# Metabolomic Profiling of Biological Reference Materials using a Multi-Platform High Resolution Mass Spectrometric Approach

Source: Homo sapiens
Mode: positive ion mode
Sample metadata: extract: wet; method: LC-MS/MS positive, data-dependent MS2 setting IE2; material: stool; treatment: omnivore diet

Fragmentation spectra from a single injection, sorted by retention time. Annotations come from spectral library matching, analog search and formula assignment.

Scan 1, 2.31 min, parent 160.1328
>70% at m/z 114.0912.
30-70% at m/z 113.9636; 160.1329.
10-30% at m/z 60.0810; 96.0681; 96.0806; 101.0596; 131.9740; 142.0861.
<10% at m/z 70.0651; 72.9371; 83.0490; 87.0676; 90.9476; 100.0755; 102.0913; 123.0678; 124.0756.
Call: Ion formula C8H18NO2+; adduct and structure open. (p = 1.00)

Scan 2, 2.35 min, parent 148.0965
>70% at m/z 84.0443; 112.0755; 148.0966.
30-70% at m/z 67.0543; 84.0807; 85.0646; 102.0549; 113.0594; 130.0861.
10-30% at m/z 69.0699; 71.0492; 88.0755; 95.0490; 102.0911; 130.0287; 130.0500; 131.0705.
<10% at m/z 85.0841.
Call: Ion formula C6H14NO3+; adduct and structure open. (p = 1.00)

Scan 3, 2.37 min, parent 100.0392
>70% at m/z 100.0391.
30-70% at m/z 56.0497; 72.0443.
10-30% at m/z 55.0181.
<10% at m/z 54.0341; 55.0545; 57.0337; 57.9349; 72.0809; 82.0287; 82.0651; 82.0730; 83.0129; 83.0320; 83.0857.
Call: Ion C4H6NO2+, likely [M+H]+ of C4H5NO2; structure open. (p = 0.95).
Candidates for C4H5NO2 [M+H]+, with the chance of each: Succinimide, O=C1CCC(=O)N1: 0.17 | 5-iminooxolan-2-one, N=C1CCC(=O)O1: 0.12 | other: 0.71

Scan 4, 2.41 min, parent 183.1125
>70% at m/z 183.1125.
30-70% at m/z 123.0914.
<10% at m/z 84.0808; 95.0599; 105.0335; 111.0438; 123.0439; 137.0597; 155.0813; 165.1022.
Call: Ion formula C9H15N2O2+; adduct and structure open. Likely class: Azoles. (p = 0.99)

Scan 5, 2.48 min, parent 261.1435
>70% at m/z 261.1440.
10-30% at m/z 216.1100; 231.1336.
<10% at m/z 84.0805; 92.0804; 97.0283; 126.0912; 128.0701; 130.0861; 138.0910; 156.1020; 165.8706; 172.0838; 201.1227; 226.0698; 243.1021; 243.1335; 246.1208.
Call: Formula C11H20N2O5 ([M+H]+), rings plus double bonds: 3. No structure assigned.

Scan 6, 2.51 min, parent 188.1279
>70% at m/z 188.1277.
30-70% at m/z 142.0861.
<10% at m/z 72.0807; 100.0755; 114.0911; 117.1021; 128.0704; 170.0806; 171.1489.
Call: Ion C9H18NO3+, likely [M+H]+ of C9H17NO3; structure open. (p = 0.81)

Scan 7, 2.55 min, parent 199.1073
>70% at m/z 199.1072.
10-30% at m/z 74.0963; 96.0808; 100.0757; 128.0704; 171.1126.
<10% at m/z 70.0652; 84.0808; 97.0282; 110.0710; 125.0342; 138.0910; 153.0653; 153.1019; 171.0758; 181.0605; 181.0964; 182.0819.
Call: Ion formula C9H15N2O3+; adduct and structure open. (p = 1.00)

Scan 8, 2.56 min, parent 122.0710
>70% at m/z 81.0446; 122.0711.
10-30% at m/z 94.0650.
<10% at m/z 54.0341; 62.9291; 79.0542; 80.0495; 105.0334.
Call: Ion formula C6H8N3+; adduct and structure open. (p = 1.00)

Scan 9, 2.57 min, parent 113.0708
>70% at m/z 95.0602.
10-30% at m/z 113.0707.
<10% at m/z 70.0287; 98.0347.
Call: Ion C5H9N2O+, likely [M+H]+ of C5H8N2O; structure open. Likely class: Azoles. (p = 0.95).
Candidates for C5H8N2O [M+H]+, with the chance of each: OCCc1c[nH]cn1: 0.25 | other: 0.75

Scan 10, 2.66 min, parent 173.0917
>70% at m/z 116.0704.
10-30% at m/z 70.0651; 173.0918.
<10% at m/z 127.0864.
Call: [M+H]+ of C7H12N2O3: Glycyl-L-proline, NCC(=O)N1CCCC1C(=O)O, or an isomer much like it. Likely class: Carboxylic acids and derivatives. (p = 0.90).
Candidates for C7H12N2O3 [M+H]+, with the chance of each: Glycyl-L-proline, NCC(=O)N1CCCC1C(=O)O: 0.90 | other: 0.10

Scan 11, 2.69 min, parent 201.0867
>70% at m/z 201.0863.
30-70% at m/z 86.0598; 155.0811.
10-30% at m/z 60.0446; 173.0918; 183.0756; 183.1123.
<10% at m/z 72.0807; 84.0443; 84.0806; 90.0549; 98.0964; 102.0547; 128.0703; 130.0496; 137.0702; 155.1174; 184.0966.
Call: Ion formula C8H13N2O4+; adduct and structure open. Another ion of the same compound would help confirm this. (p = 0.96)

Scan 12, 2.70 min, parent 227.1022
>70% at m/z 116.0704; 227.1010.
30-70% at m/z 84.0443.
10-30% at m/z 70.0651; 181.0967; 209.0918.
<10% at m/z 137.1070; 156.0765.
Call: Putatively PyroGlu-Pro (C10H14N2O4, [M+H]+): O=C1CCC(C(=O)N2CCCC2C(=O)O)N1. Class: Organic acids and derivatives > Carboxylic acids and derivatives.

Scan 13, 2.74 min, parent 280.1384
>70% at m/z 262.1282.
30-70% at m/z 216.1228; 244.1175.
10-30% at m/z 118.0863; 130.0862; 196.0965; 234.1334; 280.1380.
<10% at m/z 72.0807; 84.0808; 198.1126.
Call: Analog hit: a known compound | CC(C)CC(NC(C=O)C(O)C(O)C(O)CO)C(=O)O | [M+H]+ | delta -14.0157 | -CH2. So [M+H]+ of C11H21NO7. Suggests one CH2 fewer (demethylated form or lower homolog). Treat the relationship as a lead only.

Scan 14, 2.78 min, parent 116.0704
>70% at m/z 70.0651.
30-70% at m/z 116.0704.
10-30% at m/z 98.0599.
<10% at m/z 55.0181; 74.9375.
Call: Ion formula C5H10NO2+; adduct and structure open. Likely class: Carboxylic acids and derivatives. (p = 1.00)

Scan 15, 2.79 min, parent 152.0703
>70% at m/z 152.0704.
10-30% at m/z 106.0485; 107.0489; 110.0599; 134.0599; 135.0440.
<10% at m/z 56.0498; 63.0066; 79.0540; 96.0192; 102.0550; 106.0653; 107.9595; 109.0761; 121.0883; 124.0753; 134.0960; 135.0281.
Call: Ion formula C8H10NO2+; adduct and structure open. Possibly formed in the source. (p = 1.00)

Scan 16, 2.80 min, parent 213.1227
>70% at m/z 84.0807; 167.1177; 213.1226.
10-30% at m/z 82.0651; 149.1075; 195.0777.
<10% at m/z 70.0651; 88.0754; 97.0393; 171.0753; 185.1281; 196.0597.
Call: Ion formula C10H17N2O3+; adduct and structure open. Likely class: Carboxylic acids and derivatives. (p = 1.00)

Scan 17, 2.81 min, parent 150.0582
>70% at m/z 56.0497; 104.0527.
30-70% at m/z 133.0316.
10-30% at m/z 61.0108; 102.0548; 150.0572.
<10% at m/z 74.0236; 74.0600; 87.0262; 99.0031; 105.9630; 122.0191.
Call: [M+H]+ of Methionine (C5H11NO2S); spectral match. CSCCC(N)C(=O)O. (Carboxylic acids and derivatives)

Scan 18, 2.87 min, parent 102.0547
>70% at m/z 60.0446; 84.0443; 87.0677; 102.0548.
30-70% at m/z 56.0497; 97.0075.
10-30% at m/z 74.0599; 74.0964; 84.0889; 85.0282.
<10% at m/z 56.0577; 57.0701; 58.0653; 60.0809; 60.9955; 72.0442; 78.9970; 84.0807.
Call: Ion formula C4H8NO2+; adduct and structure open. Possibly formed in the source. (p = 1.00)

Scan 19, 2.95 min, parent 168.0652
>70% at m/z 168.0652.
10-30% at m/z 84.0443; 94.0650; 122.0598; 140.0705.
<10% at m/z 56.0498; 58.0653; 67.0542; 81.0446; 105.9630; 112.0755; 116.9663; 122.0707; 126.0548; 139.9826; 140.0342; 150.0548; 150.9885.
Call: Ion formula C8H10NO3+; adduct and structure open. (p = 0.99)

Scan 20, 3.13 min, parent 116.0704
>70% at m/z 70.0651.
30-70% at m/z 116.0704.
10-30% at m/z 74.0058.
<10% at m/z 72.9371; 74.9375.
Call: Ion formula C5H10NO2+; adduct and structure open. Likely class: Carboxylic acids and derivatives. Possibly formed in the source. (p = 1.00)

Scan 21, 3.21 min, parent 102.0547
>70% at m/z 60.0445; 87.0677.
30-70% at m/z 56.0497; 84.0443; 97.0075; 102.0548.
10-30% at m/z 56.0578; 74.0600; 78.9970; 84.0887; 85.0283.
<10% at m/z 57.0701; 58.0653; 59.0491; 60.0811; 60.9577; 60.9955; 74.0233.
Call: Ion formula C4H8NO2+; adduct and structure open. Possibly formed in the source. (p = 1.00)

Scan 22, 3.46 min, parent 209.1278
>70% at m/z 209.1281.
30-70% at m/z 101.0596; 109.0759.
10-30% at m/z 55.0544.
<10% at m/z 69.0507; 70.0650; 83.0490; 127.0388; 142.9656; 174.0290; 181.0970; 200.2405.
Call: Ion formula C11H17N2O2+; adduct and structure open. (p = 0.99).
Candidates for C11H17N2O2 [M]+, with the chance of each: Cc1cc[n+](CCCCC(=O)O)c(N)c1 (in silico): 0.09 | Cc1ccc(N)[n+](CCCCC(=O)O)c1 (in silico): 0.05 | Cc1ccc[n+](CCCCC(=O)O)c1N (in silico): 0.04 | other: 0.82

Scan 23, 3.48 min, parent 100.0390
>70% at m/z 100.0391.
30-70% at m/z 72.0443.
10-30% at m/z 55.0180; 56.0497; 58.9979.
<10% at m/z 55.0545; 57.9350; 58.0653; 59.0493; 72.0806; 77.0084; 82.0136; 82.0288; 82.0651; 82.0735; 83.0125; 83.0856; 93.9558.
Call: Ion formula C4H6NO2+; adduct and structure open. (p = 1.00).
Candidates for C4H5NO2 [M+H]+, with the chance of each: Succinimide, O=C1CCC(=O)N1: 0.11 | other: 0.89

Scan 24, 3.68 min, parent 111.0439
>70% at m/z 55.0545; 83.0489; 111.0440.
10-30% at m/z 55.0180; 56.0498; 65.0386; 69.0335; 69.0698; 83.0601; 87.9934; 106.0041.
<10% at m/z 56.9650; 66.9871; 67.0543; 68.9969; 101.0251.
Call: Ion formula C6H7O2+; adduct and structure open. (p = 1.00).
Candidates for C6H6O2 [M+H]+, with the chance of each: Resorcinol, Oc1cccc(O)c1: 0.33 | Hydroquinone, Oc1ccc(O)cc1: 0.05 | other: 0.62

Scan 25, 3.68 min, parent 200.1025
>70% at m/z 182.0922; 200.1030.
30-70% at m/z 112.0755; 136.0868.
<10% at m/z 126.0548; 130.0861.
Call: Ion C8H14N3O3+, likely [M+H]+ of C8H13N3O3; structure open. Likely class: Carboxylic acids and derivatives. (p = 0.71)

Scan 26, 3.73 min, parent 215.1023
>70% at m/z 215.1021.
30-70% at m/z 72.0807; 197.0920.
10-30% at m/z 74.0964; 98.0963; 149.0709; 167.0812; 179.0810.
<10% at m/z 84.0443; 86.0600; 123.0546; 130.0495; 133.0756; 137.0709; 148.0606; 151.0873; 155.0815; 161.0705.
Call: Ion C9H15N2O4+, likely [M+H]+ of C9H14N2O4; structure open. (p = 0.95)

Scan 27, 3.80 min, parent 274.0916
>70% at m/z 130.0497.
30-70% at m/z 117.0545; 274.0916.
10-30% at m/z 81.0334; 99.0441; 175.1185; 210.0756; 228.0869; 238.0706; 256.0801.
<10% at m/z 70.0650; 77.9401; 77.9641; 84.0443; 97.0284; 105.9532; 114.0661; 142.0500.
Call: Ion formula C11H16NO7+; adduct and structure open. Likely class: Carboxylic acids and derivatives. (p = 0.99)

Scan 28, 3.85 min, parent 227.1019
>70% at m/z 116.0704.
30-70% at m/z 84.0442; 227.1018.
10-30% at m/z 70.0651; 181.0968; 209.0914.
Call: PyroGlu-Pro, C10H14N2O4, [M+H]+, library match (level 2). SMILES O=C1CCC(C(=O)N2CCCC2C(=O)O)N1. Class: Organic acids and derivatives > Carboxylic acids and derivatives.

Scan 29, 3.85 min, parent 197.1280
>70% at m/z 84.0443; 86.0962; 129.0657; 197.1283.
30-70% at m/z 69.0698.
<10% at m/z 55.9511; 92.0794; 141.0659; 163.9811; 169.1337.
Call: Ion formula C10H17N2O2+; adduct and structure open. Likely class: Carboxylic acids and derivatives. (p = 1.00)
